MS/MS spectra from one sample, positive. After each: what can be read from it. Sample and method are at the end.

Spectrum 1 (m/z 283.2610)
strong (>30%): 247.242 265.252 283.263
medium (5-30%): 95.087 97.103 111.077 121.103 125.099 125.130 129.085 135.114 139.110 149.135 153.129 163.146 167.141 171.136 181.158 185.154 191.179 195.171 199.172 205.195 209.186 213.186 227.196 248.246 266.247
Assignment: Ion formula C18H35O2+; adduct and structure open. Eluted at 7.7 min.

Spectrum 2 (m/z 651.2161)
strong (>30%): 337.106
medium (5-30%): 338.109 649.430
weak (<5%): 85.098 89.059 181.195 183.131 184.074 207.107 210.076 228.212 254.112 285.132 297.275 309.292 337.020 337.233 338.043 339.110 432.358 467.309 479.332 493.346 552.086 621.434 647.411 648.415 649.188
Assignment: Ion formula C36H36NaO10+; adduct and structure open. Eluted at 7.7 min.

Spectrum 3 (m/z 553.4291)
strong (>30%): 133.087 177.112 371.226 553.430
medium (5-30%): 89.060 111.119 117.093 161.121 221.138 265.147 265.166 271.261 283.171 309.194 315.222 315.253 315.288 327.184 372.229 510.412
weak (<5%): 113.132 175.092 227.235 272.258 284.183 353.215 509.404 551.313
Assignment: Ion C29H61O9+, likely [M+H]+ of C29H60O9; structure open. Likely class: Organooxygen compounds. Eluted at 6.6 min.
Chance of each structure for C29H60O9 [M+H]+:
- CCCCCCCCCCCCCOCCOCCOCCOCCOCCOCCOCCOCCO 0.36
- CC(C)CCCCCCCCCCOCCOCCOCCOCCOCCOCCOCCOCCO 0.05
- not listed 0.59

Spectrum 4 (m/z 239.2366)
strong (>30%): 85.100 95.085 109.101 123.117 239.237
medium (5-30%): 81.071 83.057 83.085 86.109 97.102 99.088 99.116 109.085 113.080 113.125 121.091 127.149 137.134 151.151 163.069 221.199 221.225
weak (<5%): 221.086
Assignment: Assigned ions: 123.117 C9H15+, 109.101 C8H13+, 95.085 C7H11+. Ion formula C16H31O+; adduct and structure open. Eluted at 7.6 min.

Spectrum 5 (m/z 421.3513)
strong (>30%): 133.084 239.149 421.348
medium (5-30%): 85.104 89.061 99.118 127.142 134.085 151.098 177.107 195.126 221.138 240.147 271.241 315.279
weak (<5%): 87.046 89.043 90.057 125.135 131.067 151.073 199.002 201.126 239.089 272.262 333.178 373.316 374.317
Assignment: Fragments: 239.149 C10H23O6+, 151.098 C6H15O4+, 99.118 C7H15+. Ion C23H49O6+, likely [M+H]+ of C23H48O6; structure open. Likely class: Organooxygen compounds. Eluted at 6.6 min.
Chance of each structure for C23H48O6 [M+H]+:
- 2-[2-[2-[2-(2-tridecoxyethoxy)ethoxy]ethoxy]ethoxy]ethanol, CCCCCCCCCCCCCOCCOCCOCCOCCOCCO 0.46
- CC(C)CC(C)CC(C)CC(C)COCCOCCOCCOCCOCCO 0.04
- CC(C)CC(C)CCCC(C)CCOCCOCCOCCOCCOCCO 0.03
- not listed 0.47

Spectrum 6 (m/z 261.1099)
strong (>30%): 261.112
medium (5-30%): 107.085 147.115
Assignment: Ion C13H18NaO4+, likely [M+Na]+ of C13H18O4; structure open. Likely class: Benzene and substituted derivatives. This ion alone may not settle the call. Eluted at 7.2 min.

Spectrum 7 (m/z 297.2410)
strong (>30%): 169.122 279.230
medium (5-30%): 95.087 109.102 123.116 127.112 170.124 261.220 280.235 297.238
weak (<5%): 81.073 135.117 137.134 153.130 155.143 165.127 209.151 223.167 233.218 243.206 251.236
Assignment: Ion formula C18H33O3+; adduct and structure open. Eluted at 6.4 min.

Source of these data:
Source: Homo sapiens
Mass spectrometer: maXis
Treatment: decomposition of donor body outdoors
Clinical group: deceased
Extract: 80% methanol
Method: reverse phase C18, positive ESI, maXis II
Material: skin swab
Data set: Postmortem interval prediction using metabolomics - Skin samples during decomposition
